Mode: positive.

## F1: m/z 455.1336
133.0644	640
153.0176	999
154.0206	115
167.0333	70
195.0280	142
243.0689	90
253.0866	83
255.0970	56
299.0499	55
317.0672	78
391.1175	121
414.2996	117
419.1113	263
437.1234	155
Ion C24H23O9+, likely [M+H]+ of C24H22O9; structure open. Estimated probability 0.95. Eluted at 210 s.
Peak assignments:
- 133.0644: C9H9O+
- 153.0176: C7H5O4+
- 167.0333: C8H7O4+
- 195.0280: C9H7O5+
- 253.0866: C16H13O3+
- 317.0672: C16H13O7+
- 391.1175: C23H19O6+
- 419.1113: C24H19O7+
- 437.1234: C24H21O8+

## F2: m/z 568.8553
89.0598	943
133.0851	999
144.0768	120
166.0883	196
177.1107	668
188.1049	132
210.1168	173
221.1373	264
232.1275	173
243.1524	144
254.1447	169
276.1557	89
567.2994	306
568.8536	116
Unknown. Eluted at 214 s.

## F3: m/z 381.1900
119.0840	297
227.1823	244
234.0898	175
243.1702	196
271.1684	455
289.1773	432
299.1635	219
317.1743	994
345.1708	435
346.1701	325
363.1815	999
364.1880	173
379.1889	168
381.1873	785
Ion C20H29O7+, likely [M+H]+ of C20H28O7; structure open. Estimated probability 0.92. Eluted at 158 s.
Peak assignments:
- 119.0840: C9H11+
- 271.1684: C18H23O2+
- 289.1773: C18H25O3+
- 299.1635: C19H23O3+
- 317.1743: C19H25O4+
- 345.1708: C20H25O5+
- 363.1815: C20H27O6+
- 381.1873: C20H29O7+ (precursor)

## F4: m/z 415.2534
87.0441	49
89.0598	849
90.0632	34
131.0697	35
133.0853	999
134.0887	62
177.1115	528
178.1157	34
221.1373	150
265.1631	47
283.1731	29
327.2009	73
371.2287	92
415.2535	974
[M+H]+, C18H38O10, OCCOCCOCCOCCOCCOCCOCCOCCOCCO, Nonaethylene glycol [level 2]. (Organooxygen compounds). Eluted at 157 s.
Peak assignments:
- 87.0441: C4H7O2+
- 89.0598: C4H9O2+ (piece *CCOCCO)
- 131.0697: C6H11O3+
- 133.0853: C6H13O3+ (piece *CCOCCOCCO)
- 177.1115: C8H17O4+ (piece *CCOCCOCCOCCO)
- 221.1373: C10H21O5+ (piece *CCOCCOCCOCCOCCO)
- 265.1631: C12H25O6+ (piece *CCOCCOCCOCCOCCOCCO)
- 283.1731: C12H27O7+ (piece *OCCOCCOCCOCCOCCOCCO)
- 327.2009: C14H31O8+ (piece *OCCOCCOCCOCCOCCOCCOCCO)
- 371.2287: C16H35O9+
- 415.2535: C18H39O10+ (precursor)

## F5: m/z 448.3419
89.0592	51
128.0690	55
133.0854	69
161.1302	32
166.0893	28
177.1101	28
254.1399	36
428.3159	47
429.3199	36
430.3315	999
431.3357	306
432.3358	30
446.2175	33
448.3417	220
The ion is C27H46NO4+. Class: Steroids and steroid derivatives. Estimated probability 0.91. Eluted at 221 s.
Peak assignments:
- 128.0690: C6H10NO2+
- 430.3315: C27H44NO3+
- 448.3417: C27H46NO4+ (precursor)

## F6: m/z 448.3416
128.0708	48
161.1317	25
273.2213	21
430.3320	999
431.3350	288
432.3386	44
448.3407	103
The ion is C27H46NO4+. Class: Steroids and steroid derivatives. Estimated probability 1.00. Eluted at 228 s.
Peak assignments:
- 128.0708: C6H10NO2+
- 430.3320: C27H44NO3+
- 448.3407: C27H46NO4+ (precursor)

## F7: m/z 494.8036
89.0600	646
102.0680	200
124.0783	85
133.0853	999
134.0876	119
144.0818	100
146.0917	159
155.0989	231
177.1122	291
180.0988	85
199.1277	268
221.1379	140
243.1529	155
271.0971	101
No confident match or formula. Eluted at 209 s.

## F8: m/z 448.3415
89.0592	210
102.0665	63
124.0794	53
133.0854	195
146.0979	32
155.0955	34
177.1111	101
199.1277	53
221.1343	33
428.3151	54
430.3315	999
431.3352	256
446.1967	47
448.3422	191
The ion is C27H46NO4+. Class: Steroids and steroid derivatives. Estimated probability 0.91. Eluted at 223 s.
Peak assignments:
- 430.3315: C27H44NO3+
- 448.3422: C27H46NO4+ (precursor)

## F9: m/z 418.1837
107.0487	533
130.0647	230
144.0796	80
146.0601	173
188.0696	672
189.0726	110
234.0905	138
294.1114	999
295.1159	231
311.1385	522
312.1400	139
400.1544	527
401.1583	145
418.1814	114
Not annotated. Eluted at 208 s.

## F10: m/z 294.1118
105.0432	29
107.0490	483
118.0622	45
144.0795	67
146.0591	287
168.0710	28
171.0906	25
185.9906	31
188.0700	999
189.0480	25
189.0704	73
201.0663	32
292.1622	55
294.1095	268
Tentative composition C18H16NO3+. Estimated probability 0.57. Eluted at 186 s.
Peak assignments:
- 107.0490: C7H7O+
- 144.0795: C10H10N+
- 146.0591: C9H8NO+
- 188.0700: C11H10NO2+
- 294.1095: C18H16NO3+ (precursor)

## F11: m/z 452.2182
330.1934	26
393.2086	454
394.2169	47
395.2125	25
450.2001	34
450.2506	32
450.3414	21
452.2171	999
Not annotated. Eluted at 161 s.

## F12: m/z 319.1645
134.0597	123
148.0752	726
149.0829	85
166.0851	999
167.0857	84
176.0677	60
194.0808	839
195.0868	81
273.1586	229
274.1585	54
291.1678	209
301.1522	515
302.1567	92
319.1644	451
Ion C17H23N2O4+, likely [M+H]+ of C17H22N2O4; structure open. Estimated probability 0.96. Eluted at 203 s.
Peak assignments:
- 134.0597: C8H8NO+
- 148.0752: C9H10NO+
- 166.0851: C9H12NO2+
- 194.0808: C10H12NO3+
- 273.1586: C16H21N2O2+
- 291.1678: C16H23N2O3+
- 301.1522: C17H21N2O3+
- 319.1644: C17H23N2O4+ (precursor)

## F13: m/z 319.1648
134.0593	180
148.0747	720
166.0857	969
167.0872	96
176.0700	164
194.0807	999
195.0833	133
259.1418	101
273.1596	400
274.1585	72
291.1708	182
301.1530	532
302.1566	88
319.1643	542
Ion C17H23N2O4+, likely [M+H]+ of C17H22N2O4; structure open. Estimated probability 0.96. Eluted at 202 s.
Peak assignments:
- 134.0593: C8H8NO+
- 148.0747: C9H10NO+
- 166.0857: C9H12NO2+
- 176.0700: C10H10NO2+
- 194.0807: C10H12NO3+
- 259.1418: C15H19N2O2+
- 273.1596: C16H21N2O2+
- 291.1708: C16H23N2O3+
- 301.1530: C17H21N2O3+
- 319.1643: C17H23N2O4+ (precursor)

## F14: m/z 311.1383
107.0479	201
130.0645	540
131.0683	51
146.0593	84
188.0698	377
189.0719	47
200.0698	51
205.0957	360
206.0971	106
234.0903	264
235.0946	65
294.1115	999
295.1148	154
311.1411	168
The ion is C18H19N2O3+. Estimated probability 1.00. Eluted at 163 s.
Peak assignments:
- 107.0479: C7H7O+
- 130.0645: C9H8N+
- 146.0593: C9H8NO+
- 188.0698: C11H10NO2+
- 200.0698: C12H10NO2+
- 205.0957: C11H13N2O2+
- 234.0903: C16H12NO+
- 294.1115: C18H16NO3+
- 311.1411: C18H19N2O3+ (precursor)

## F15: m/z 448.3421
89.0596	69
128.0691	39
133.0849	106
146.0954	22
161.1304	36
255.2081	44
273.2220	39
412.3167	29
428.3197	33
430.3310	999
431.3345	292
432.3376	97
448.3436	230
The ion is C27H46NO4+. Class: Steroids and steroid derivatives. Estimated probability 0.91. Eluted at 222 s.
Peak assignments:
- 255.2081: C19H27+
- 430.3310: C27H44NO3+
- 448.3436: C27H46NO4+ (precursor)

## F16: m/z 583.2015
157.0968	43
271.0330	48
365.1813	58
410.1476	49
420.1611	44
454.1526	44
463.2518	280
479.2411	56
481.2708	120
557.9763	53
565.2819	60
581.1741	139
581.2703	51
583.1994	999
No annotation. Eluted at 154 s.

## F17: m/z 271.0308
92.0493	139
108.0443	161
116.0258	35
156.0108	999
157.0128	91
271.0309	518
C9H10N4O2S2, seen as [M+H]+. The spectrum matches sulfamethizole, c1cc(N)ccc1S(=O)(=O)Nc1nnc(C)s1 (MSI level 2). No standard was run, so an isomer is possible. (Benzenoids / Benzene and substituted derivatives). Eluted at 152 s.
Peak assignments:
- 92.0493: C6H6N+ (piece *c1ccc(N)cc1)
- 108.0443: C6H6NO+
- 156.0108: C6H6NO2S+ (piece *S(=O)(=O)c1ccc(N)cc1)
- 271.0309: C9H11N4O2S2+ (precursor)

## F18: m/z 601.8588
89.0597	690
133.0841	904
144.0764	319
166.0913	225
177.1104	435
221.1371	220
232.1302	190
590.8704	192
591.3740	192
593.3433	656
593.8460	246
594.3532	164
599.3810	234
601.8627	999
Not annotated. Eluted at 216 s.

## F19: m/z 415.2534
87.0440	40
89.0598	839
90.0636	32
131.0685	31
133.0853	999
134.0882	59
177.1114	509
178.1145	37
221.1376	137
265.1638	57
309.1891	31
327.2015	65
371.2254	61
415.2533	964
C18H38O10, seen as [M+H]+. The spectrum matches Nonaethylene glycol, OCCOCCOCCOCCOCCOCCOCCOCCOCCO (MSI level 2). Regioisomers cannot be ruled out by MS2. Compound class: Organic oxygen compounds > Organooxygen compounds. Eluted at 159 s.
Peak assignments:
- 87.0440: C4H7O2+
- 89.0598: C4H9O2+ (piece *CCOCCO)
- 133.0853: C6H13O3+ (piece *CCOCCOCCO)
- 177.1114: C8H17O4+ (piece *CCOCCOCCOCCO)
- 221.1376: C10H21O5+ (piece *CCOCCOCCOCCOCCO)
- 265.1638: C12H25O6+ (piece *CCOCCOCCOCCOCCOCCO)
- 309.1891: C14H29O7+ (piece *CCOCCOCCOCCOCCOCCOCCO)
- 327.2015: C14H31O8+ (piece *OCCOCCOCCOCCOCCOCCOCCO)
- 371.2254: C16H35O9+
- 415.2533: C18H39O10+ (precursor)

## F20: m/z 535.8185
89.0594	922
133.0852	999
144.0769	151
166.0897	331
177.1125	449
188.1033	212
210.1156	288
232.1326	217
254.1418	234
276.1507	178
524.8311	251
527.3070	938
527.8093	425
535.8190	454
No confident match or formula. Eluted at 210 s.

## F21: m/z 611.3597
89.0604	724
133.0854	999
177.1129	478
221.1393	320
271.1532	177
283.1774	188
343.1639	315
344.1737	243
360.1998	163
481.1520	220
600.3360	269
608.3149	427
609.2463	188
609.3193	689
No confident match or formula. Eluted at 204 s.

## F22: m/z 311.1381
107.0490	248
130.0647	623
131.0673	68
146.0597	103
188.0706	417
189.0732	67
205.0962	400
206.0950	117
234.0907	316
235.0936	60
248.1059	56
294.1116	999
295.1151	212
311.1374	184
The ion is C18H19N2O3+. Estimated probability 1.00. Eluted at 164 s.
Peak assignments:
- 107.0490: C7H7O+
- 130.0647: C9H8N+
- 146.0597: C9H8NO+
- 188.0706: C11H10NO2+
- 205.0962: C11H13N2O2+
- 206.0950: C15H12N+
- 234.0907: C16H12NO+
- 248.1059: C17H14NO+
- 294.1116: C18H16NO3+
- 311.1374: C18H19N2O3+ (precursor)

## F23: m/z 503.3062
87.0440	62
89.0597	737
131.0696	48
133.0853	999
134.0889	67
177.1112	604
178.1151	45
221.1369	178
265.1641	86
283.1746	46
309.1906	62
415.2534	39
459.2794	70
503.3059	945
C22H46O12, seen as [M+H]+. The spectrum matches undecaethylene glycol, OCCOCCOCCOCCOCCOCCOCCOCCOCCOCCOCCO (MSI level 2). No standard was run, so an isomer is possible. Class: Organic oxygen compounds > Organooxygen compounds. Eluted at 170 s.
Peak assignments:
- 87.0440: C4H7O2+
- 89.0597: C4H9O2+ (piece *CCOCCO)
- 131.0696: C6H11O3+
- 133.0853: C6H13O3+ (piece *CCOCCOCCO)
- 177.1112: C8H17O4+ (piece *CCOCCOCCOCCO)
- 221.1369: C10H21O5+ (piece *CCOCCOCCOCCOCCO)
- 265.1641: C12H25O6+ (piece *CCOCCOCCOCCOCCOCCO)
- 283.1746: C12H27O7+ (piece *OCCOCCOCCOCCOCCOCCO)
- 503.3059: C22H47O12+ (precursor)

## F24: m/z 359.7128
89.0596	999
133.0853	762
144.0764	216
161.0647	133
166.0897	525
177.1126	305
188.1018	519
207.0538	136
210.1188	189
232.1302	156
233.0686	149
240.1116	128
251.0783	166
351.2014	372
Unknown. Eluted at 188 s.

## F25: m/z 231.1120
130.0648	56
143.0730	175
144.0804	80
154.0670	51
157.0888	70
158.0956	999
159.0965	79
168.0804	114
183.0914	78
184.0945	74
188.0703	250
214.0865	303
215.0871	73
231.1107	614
Tentative: Tetrahydroharman-3-carboxylic acid (C13H14N2O2, [M+H]+), CC1NC(C(=O)O)Cc2c1[nH]c1ccccc21, or a close isomer. Class: Harmala alkaloids. Eluted at 146 s.
Peak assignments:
- 130.0648: C9H8N+
- 144.0804: C10H10N+
- 158.0956: C11H12N+
- 168.0804: C12H10N+
- 188.0703: C11H10NO2+
- 214.0865: C13H12NO2+
- 231.1107: C13H15N2O2+ (precursor)

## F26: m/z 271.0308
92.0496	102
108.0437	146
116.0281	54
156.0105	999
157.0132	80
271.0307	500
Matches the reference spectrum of sulfamethizole. Formula C9H10N4O2S2, ion [M+H]+, structure Cc1nnc(NS(=O)(=O)c2ccc(N)cc2)s1. Isomers are not excluded. Compound class: Benzene and substituted derivatives. Eluted at 151 s.
Peak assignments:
- 92.0496: C6H6N+ (piece *c1ccc(N)cc1)
- 108.0437: C6H6NO+
- 116.0281: C3H6N3S+
- 156.0105: C6H6NO2S+ (piece *S(=O)(=O)c1ccc(N)cc1)
- 271.0307: C9H11N4O2S2+ (precursor)

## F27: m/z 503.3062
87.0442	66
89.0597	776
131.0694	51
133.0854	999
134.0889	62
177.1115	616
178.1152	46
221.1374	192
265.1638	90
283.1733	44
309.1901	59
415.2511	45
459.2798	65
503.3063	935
[M+H]+, C22H46O12, OCCOCCOCCOCCOCCOCCOCCOCCOCCOCCOCCO, undecaethylene glycol [level 2]. Class: Organooxygen compounds. Eluted at 169 s.
Peak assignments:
- 87.0442: C4H7O2+
- 89.0597: C4H9O2+ (piece *CCOCCO)
- 131.0694: C6H11O3+
- 133.0854: C6H13O3+ (piece *CCOCCOCCO)
- 177.1115: C8H17O4+ (piece *CCOCCOCCOCCO)
- 221.1374: C10H21O5+ (piece *CCOCCOCCOCCOCCO)
- 265.1638: C12H25O6+ (piece *CCOCCOCCOCCOCCOCCO)
- 283.1733: C12H27O7+ (piece *OCCOCCOCCOCCOCCOCCO)
- 503.3063: C22H47O12+ (precursor)

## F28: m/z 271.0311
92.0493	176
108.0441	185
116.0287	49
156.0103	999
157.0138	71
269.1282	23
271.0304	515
Best structure, with high confidence: sulfamethizole, Cc1nnc(NS(=O)(=O)c2ccc(N)cc2)s1 (C9H10N4O2S2, [M+H]+). Class: Benzene and substituted derivatives. Estimated probability 0.94. Eluted at 150 s.
Possible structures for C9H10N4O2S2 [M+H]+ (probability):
- sulfamethizole, Cc1nnc(NS(=O)(=O)c2ccc(N)cc2)s1 (94%)
- other (6%)
Peak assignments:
- 92.0493: C6H6N+ (piece *c1ccc(N)cc1)
- 108.0441: C6H6NO+
- 156.0103: C6H6NO2S+ (piece *S(=O)(=O)c1ccc(N)cc1)
- 271.0304: C9H11N4O2S2+ (precursor)

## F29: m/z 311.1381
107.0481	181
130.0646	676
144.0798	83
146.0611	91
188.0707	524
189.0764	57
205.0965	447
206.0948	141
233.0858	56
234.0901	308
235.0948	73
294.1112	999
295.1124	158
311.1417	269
The ion is C18H19N2O3+. Estimated probability 1.00. Eluted at 162 s.
Peak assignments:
- 107.0481: C7H7O+
- 130.0646: C9H8N+
- 144.0798: C10H10N+
- 188.0707: C11H10NO2+
- 205.0965: C11H13N2O2+
- 206.0948: C15H12N+
- 234.0901: C16H12NO+
- 294.1112: C18H16NO3+
- 311.1417: C18H19N2O3+ (precursor)

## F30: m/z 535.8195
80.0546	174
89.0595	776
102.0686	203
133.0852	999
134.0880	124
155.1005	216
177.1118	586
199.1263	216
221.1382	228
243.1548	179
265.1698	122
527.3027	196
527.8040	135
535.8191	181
No annotation. Eluted at 211 s.

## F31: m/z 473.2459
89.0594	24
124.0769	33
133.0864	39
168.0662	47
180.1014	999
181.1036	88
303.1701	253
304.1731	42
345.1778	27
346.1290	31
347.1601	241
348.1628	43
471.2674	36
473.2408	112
No annotation. Eluted at 216 s.

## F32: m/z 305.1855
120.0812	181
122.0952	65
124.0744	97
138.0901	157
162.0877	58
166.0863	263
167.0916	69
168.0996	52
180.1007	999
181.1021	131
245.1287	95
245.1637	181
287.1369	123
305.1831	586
The ion is C17H25N2O3+. Estimated probability 0.98. Eluted at 195 s.
Peak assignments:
- 120.0812: C8H10N+
- 122.0952: C8H12N+
- 124.0744: C7H10NO+
- 138.0901: C8H12NO+
- 166.0863: C9H12NO2+
- 180.1007: C10H14NO2+
- 245.1287: C14H17N2O2+
- 245.1637: C15H21N2O+
- 305.1831: C17H25N2O3+ (precursor)

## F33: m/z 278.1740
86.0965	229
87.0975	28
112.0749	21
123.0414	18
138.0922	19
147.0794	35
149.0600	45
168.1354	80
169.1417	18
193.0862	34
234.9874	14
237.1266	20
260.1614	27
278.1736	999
Ion C16H24NO3+, likely [M+H]+ of C16H23NO3; structure open. Estimated probability 0.90. Eluted at 232 s.
Possible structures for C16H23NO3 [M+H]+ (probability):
- O=C(CCCCc1ccc(O)c(O)c1)N1CCCCC1 (31%)
- other (69%)
Peak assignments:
- 86.0965: C5H12N+
- 112.0749: C6H10NO+
- 138.0922: C8H12NO+
- 147.0794: C10H11O+
- 149.0600: C9H9O2+
- 193.0862: C11H13O3+
- 278.1736: C16H24NO3+ (precursor)

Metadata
Organism: Homo sapiens
Instrument: maXis impact HD
Preparation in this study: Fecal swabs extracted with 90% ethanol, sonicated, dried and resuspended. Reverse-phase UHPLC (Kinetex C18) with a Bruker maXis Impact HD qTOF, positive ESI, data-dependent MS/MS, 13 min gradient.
Extract: 90% ethanol-water
Method: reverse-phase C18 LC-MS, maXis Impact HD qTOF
Material: stool (fecal swab)
Title: American Gut Phase 1 - Metabolomics
Tags: human, stool, fecal, metabolome
MassIVE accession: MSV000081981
